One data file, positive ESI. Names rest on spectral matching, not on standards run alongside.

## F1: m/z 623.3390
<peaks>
199.0570: 1 (C7H12NaO5+)
227.0887: 1 (C9H16NaO5+)
243.0845: 1 (C9H16NaO6+)
271.1514: 1 (C12H24NaO5+)
287.1140: 1
287.1461: 1 (C12H24NaO6+)
315.1409: 3 (C13H24NaO7+)
331.1368: 1
359.1674: 2 (C15H28NaO8+)
453.2093: 8
493.2404: 10 (C24H38NaO9+)
507.2549: 1 (C25H40NaO9+)
623.3397: 100 (precursor)
</peaks>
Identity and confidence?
C31H52NaO11+; most likely C31H52O11 as [M+Na]+. No structure assigned. This ion alone may not settle the call. Retention 9.0 min.

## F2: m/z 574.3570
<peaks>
111.1165: 11 (C8H15+)
117.0544: 100 (C5H9O3+)
121.0643: 6 (C8H9O+)
139.1116: 45 (C9H15O+)
161.0805: 17 (C7H13O4+)
165.0908: 13 (C10H13O2+)
171.1377: 80 (C10H19O2+)
172.1416: 5
209.1172: 7 (C12H17O3+)
303.1955: 6 (C19H27O3+)
335.2212: 9 (C20H31O4+)
525.3046: 38 (C28H45O9+)
526.3090: 7
574.3572: 5 (precursor)
</peaks>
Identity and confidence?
C29H52NO10+; most likely C29H48O10 as [M+NH4]+. No structure assigned. Retention 9.0 min.

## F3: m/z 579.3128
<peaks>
183.0624: 1 (C7H12NaO4+)
199.0576: 3 (C7H12NaO5+)
199.0937: 1 (C8H16NaO4+)
227.0883: 1 (C9H16NaO5+)
243.0845: 1 (C9H16NaO6+)
243.1210: 1
271.1150: 3 (C11H20NaO6+)
287.1093: 2 (C11H20NaO7+)
315.1408: 2 (C13H24NaO7+)
409.1828: 17 (C19H30NaO8+)
449.2140: 11 (C22H34NaO8+)
463.2281: 1 (C23H36NaO8+)
562.3185: 1
579.3132: 100 (precursor)
</peaks>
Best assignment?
C29H48NaO10+; most likely C29H48O10 as [M+Na]+. No structure assigned. This ion alone may not settle the call. Retention 9.0 min.

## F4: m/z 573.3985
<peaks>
71.0852: 22 (C5H11+)
85.1009: 23 (C6H13+)
87.0437: 16 (C4H7O2+)
89.0594: 93
107.0701: 10 (C4H11O3+)
121.0646: 24 (C8H9O+)
133.0857: 100
147.0799: 12 (C10H11O+)
149.0949: 6 (C10H13O+)
165.0907: 34 (C10H13O2+)
177.1118: 22
209.1166: 15 (C12H17O3+)
247.2053: 59 (C17H27O+)
291.2314: 83 (C19H31O2+)
</peaks>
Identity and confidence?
The ion is C31H57O9+. Likely class: Phenol ethers. Retention 9.2 min.

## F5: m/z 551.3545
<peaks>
171.0627: 1
199.0938: 4 (C8H16NaO4+)
215.0888: 2 (C8H16NaO5+)
243.1201: 2 (C10H20NaO5+)
259.1153: 1
271.1514: 3 (C12H24NaO5+)
287.1465: 7 (C12H24NaO6+)
303.1412: 2 (C12H24NaO7+)
331.1725: 2 (C14H28NaO7+)
425.2143: 18 (C20H34NaO8+)
465.2457: 33 (C23H38NaO8+)
466.2490: 2
479.2612: 2 (C24H40NaO8+)
551.3550: 100 (precursor)
</peaks>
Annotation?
C29H52NaO8+; most likely C29H52O8 as [M+Na]+. No structure assigned. Likely class: Benzene and substituted derivatives. Retention 9.3 min.
Possible structures for C29H52O8 [M+Na]+ (probability): CCCCCCC(C)(C)c1ccc(OCCOCCOCCOCCOCCOCCOCCO)cc1, p=30% | CCC(C)(C)CC(C)(C)c1ccc(OCCOCCOCCOCCOCCOCCOCCO)cc1 (in silico), p=6% | not listed, p=64%

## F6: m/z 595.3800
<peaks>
199.0936: 1 (C8H16NaO4+)
243.1199: 3 (C10H20NaO5+)
259.1150: 1 (C10H20NaO6+)
271.1521: 1 (C12H24NaO5+)
287.1454: 2 (C12H24NaO6+)
303.1414: 1 (C12H24NaO7+)
315.1768: 1 (C14H28NaO6+)
331.1724: 5 (C14H28NaO7+)
347.1665: 3 (C14H28NaO8+)
375.1982: 3 (C16H32NaO8+)
469.2401: 15 (C22H38NaO9+)
509.2713: 22 (C25H42NaO9+)
523.2878: 2 (C26H44NaO9+)
595.3807: 100 (precursor)
</peaks>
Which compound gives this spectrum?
C31H56NaO9+; most likely C31H56O9 as [M+Na]+. No structure assigned. Likely class: Benzene and substituted derivatives. Retention 9.3 min.
Possible structures for C31H56O9 [M+Na]+ (probability): CCCCCCC(C)(C)c1ccc(OCCOCCOCCOCCOCCOCCOCCOCCO)cc1, p=24% | CCC(C)(C)CC(C)(C)c1ccc(OCCOCCOCCOCCOCCOCCOCCOCCO)cc1 (in silico), p=4% | CCC(C)CCC(CC)c1ccc(OCCOCCOCCOCCOCCOCCOCCOCCO)cc1, p=3% | not listed, p=69%

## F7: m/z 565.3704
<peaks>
199.0938: 2 (C8H16NaO4+)
215.0884: 1 (C8H16NaO5+)
227.1252: 1 (C10H20NaO4+)
243.1201: 1 (C10H20NaO5+)
271.1512: 3 (C12H24NaO5+)
287.1462: 6 (C12H24NaO6+)
303.1410: 2 (C12H24NaO7+)
331.1718: 1 (C14H28NaO7+)
425.2141: 12 (C20H34NaO8+)
426.2176: 1
465.2452: 9 (C23H38NaO8+)
466.2495: 1
479.2625: 1 (C24H40NaO8+)
565.3704: 100 (precursor)
</peaks>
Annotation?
C30H54NaO8+; most likely C30H54O8 as [M+Na]+. No structure assigned. This ion alone may not settle the call. Retention 9.3 min.

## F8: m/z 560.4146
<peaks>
85.1007: 15 (C6H13+)
89.0593: 63
121.0645: 18 (C8H9O+)
133.0856: 100
165.0907: 42 (C10H13O2+)
177.1119: 25
209.1168: 30 (C12H17O3+)
261.2205: 30 (C18H29O+)
305.2468: 67 (C20H33O2+)
315.1783: 11 (C16H27O6+)
349.2719: 13
403.2318: 35 (C20H35O8+)
543.3876: 12 (C30H55O8+)
558.3834: 14
</peaks>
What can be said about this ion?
C30H58NO8+; most likely C30H54O8 as [M+NH4]+. No structure assigned. Retention 9.4 min.

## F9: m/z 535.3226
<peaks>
183.0627: 3 (C7H12NaO4+)
183.0991: 2 (C8H16NaO3+)
199.0576: 4 (C7H12NaO5+)
199.0937: 2 (C8H16NaO4+)
243.0838: 2 (C9H16NaO6+)
271.1149: 7 (C11H20NaO6+)
287.1100: 3 (C11H20NaO7+)
315.1410: 3 (C13H24NaO7+)
409.1827: 24 (C19H30NaO8+)
410.1862: 4
449.2141: 19 (C22H34NaO8+)
450.2180: 3
463.2288: 4 (C23H36NaO8+)
535.3233: 100 (precursor)
</peaks>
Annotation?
C28H48NaO8+; most likely C28H48O8 as [M+Na]+. No structure assigned. Retention 9.4 min.

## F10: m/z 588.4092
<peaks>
71.0853: 5 (C5H11+)
85.1008: 7 (C6H13+)
87.0437: 6 (C4H7O2+)
117.0543: 100 (C5H9O3+)
121.0645: 6 (C8H9O+)
131.0701: 6 (C6H11O3+)
161.0807: 19 (C7H13O4+)
165.0907: 12 (C10H13O2+)
175.0965: 7 (C8H15O4+)
209.1171: 9 (C12H17O3+)
261.2207: 13 (C18H29O+)
305.2472: 33 (C20H33O2+)
306.2508: 4
586.3510: 7
</peaks>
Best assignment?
C31H58NO9+; most likely C31H54O9 as [M+NH4]+. No structure assigned. Retention 9.5 min.

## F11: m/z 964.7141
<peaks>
83.0853: 4 (C6H11+)
85.1009: 14 (C6H13+)
87.0438: 18 (C4H7O2+)
89.0594: 100 (C4H9O2+)
90.0627: 7
97.1009: 6 (C7H13+)
107.0701: 6 (C4H11O3+)
111.1167: 5 (C8H15+)
117.0907: 19 (C6H13O2+)
131.0701: 9 (C6H11O3+)
133.0858: 99
134.0891: 11
161.1166: 4 (C8H17O3+)
177.1119: 30 (C8H17O4+)
</peaks>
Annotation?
C48H102NO17+; most likely C48H98O17 as [M+NH4]+. No structure assigned. Retention 10.1 min.
Possible structures for C48H98O17 [M+NH4]+ (probability): CCCCCCCCCCCCCCCCOCCOCCOCCOCCOCCOCCOCCOCCOCCOCCOCCOCCOCCOCCOCCOCCO, p=30% | not listed, p=70%

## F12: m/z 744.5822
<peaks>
57.0701: 7 (C4H9+)
71.0852: 15 (C5H11+)
85.1009: 16 (C6H13+)
87.0437: 10 (C4H7O2+)
89.0594: 93 (C4H9O2+)
97.1011: 7 (C7H13+)
107.0698: 10 (C4H11O3+)
117.0906: 14 (C6H13O2+)
131.0697: 7 (C6H11O3+)
133.0857: 100
177.1118: 29 (C8H17O4+)
313.3091: 8 (C20H41O2+)
742.4792: 10
742.6147: 14
</peaks>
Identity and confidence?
C38H82NO12+; most likely C38H78O12 as [M+NH4]+. No structure assigned. Retention 10.2 min.
Possible structures for C38H78O12 [M+NH4]+ (probability): CCCCCCCCCCCCCCCCOCCOCCOCCOCCOCCOCCOCCOCCOCCOCCOCCO, p=44% | not listed, p=56%

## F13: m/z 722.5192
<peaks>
89.0594: 9
125.0959: 19 (C8H13O+)
133.0857: 14
149.0958: 5 (C10H13O+)
151.0755: 12 (C9H11O2+)
205.1583: 7 (C14H21O+)
207.1376: 34 (C13H19O2+)
209.1173: 5 (C12H17O3+)
223.1689: 6 (C14H23O2+)
247.1685: 7 (C16H23O2+)
265.1793: 100 (C16H25O3+)
291.2316: 7 (C19H31O2+)
315.1790: 19 (C16H27O6+)
441.3181: 9 (C25H45O6+)
</peaks>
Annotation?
C41H72NO9+; most likely C41H68O9 as [M+NH4]+. No structure assigned. Retention 10.3 min.

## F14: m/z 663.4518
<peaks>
439.2027: 8 (C26H32O4P+)
440.2061: 2
495.2654: 99 (C30H40O4P+)
496.2686: 31
497.2717: 4
551.3279: 100 (C34H48O4P+)
552.3311: 34
553.3339: 5
607.3904: 30 (C38H56O4P+)
608.3937: 12
609.3973: 2
663.4544: 3 (precursor)
</peaks>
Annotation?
Level 2: Tris(2,4-di-tert-butylphenyl)phosphate | C42H63O4P | [M+H]+ | CC(C)(C)c1ccc(OP(=O)(Oc2ccc(C(C)(C)C)cc2C(C)(C)C)Oc2ccc(C(C)(C)C)cc2C(C)(C)C)c(C(C)(C)C)c1 A positional isomer or stereoisomer could give the same spectrum. (Organic phosphoric acids and derivatives). Retention 10.5 min.

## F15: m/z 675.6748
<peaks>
83.0852: 5 (C6H11+)
95.0852: 5 (C7H11+)
97.1009: 7 (C7H13+)
109.1009: 5 (C8H13+)
111.1166: 6 (C8H15+)
135.1166: 5 (C10H15+)
207.1376: 6 (C13H19O2+)
265.1794: 22
303.3041: 19 (C22H39+)
304.3073: 5
321.3146: 33 (C22H41O+)
322.3181: 9
338.3412: 100 (C22H44NO+)
339.3443: 29
</peaks>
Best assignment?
The ion is C44H87N2O2+. Likely class: Fatty Acyls. Retention 10.6 min.

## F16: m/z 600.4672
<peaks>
71.0852: 14 (C5H11+)
76.0391: 9
85.1009: 15 (C6H13+)
89.0594: 97 (C4H9O2+)
107.0701: 8 (C4H11O3+)
117.0908: 11 (C6H13O2+)
133.0858: 100
177.1120: 35 (C8H17O4+)
247.2054: 8 (C17H27O+)
257.2471: 15 (C16H33O2+)
312.2529: 7 (C18H34NO3+)
322.2374: 8 (C19H32NO3+)
340.2478: 20
358.2581: 18
</peaks>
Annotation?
The ion is C30H66NO10+. Likely class: Organooxygen compounds. Retention 10.9 min.

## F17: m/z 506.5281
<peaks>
97.1009: 1
239.2369: 2 (C16H31O+)
256.2636: 1
268.2997: 42 (C18H38N+)
269.3031: 8
506.5293: 100 (precursor)
</peaks>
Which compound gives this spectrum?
The ion is C34H68NO+. Likely class: Fatty Acyls. Retention 11.2 min.

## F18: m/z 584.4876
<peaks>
76.0391: 16 (C2H6NO2+)
95.0853: 3
109.1010: 3
175.1482: 2
231.2106: 5 (C17H27+)
249.2212: 9 (C17H29O+)
267.2318: 6 (C17H31O2+)
278.2477: 6 (C18H32NO+)
296.2582: 4
324.2531: 100 (C19H34NO3+)
325.2565: 21
342.2638: 21 (C19H36NO4+)
343.2671: 4
360.2743: 6 (C19H38NO5+)
</peaks>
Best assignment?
C34H66NO6+; most likely C34H65NO6 as [M+H]+. No structure assigned. Likely class: Carboxylic acids and derivatives. Retention 11.3 min.

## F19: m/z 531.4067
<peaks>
57.0696: 6
71.0853: 11 (C5H11+)
73.0281: 12 (C3H5O2+)
83.0853: 3 (C6H11+)
85.1009: 13 (C6H13+)
97.1009: 8 (C7H13+)
105.0002: 100 (C3H5O2S+)
106.0040: 3
106.9960: 3
111.1166: 7 (C8H15+)
123.0109: 12 (C3H7O3S+)
273.1879: 3 (C15H29O2S+)
345.2089: 11 (C18H33O4S+)
346.2120: 2
</peaks>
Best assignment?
C30H58O5S, [M+H]+: CCCCCCCCCCCCOC(=O)CCSCCC(=O)OCCCCCCC(O)CCCCC or an isomer (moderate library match). Branching and double-bond position are not determined by this spectrum. Compound class: Organic acids and derivatives > Carboxylic acids and derivatives. Retention 11.5 min.

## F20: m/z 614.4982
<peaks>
88.0389: 18 (C3H6NO2+)
90.0545: 90 (C3H8NO2+)
95.0851: 13 (C7H11+)
219.2102: 12 (C16H27+)
237.2206: 15 (C16H29O+)
247.2050: 20 (C17H27O+)
276.2314: 17 (C18H30NO+)
294.2420: 22 (C18H32NO2+)
312.2522: 19 (C18H34NO3+)
322.2368: 17 (C19H32NO3+)
336.2524: 37 (C20H34NO3+)
354.2628: 100 (C20H36NO4+)
355.2662: 17
372.2733: 63 (C20H38NO5+)
</peaks>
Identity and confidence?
C35H68NO7+; most likely C35H67NO7 as [M+H]+. No structure assigned. Retention 11.6 min.

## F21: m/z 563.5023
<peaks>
71.0852: 11 (C5H11+)
81.0695: 20 (C6H9+)
83.0852: 18 (C6H11+)
85.1008: 12 (C6H13+)
95.0852: 33 (C7H11+)
97.1008: 17 (C7H13+)
109.1009: 22 (C8H13+)
121.1009: 13 (C9H13+)
123.1166: 13 (C9H15+)
135.1166: 15 (C10H15+)
233.2260: 10 (C17H29+)
239.2364: 22 (C16H31O+)
251.2363: 12 (C17H31O+)
563.5030: 100 (precursor)
</peaks>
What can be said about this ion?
The ion is C36H67O4+. Likely class: Glycerolipids. Retention 11.8 min.

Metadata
Source: Ostreopsis
Mass spectrometer: LTQ Orbitrap Elite
Sample: method: HCD 25 fragmentation; extract: PPL solid phase extraction at pH 2; material: culture supernatant
Title: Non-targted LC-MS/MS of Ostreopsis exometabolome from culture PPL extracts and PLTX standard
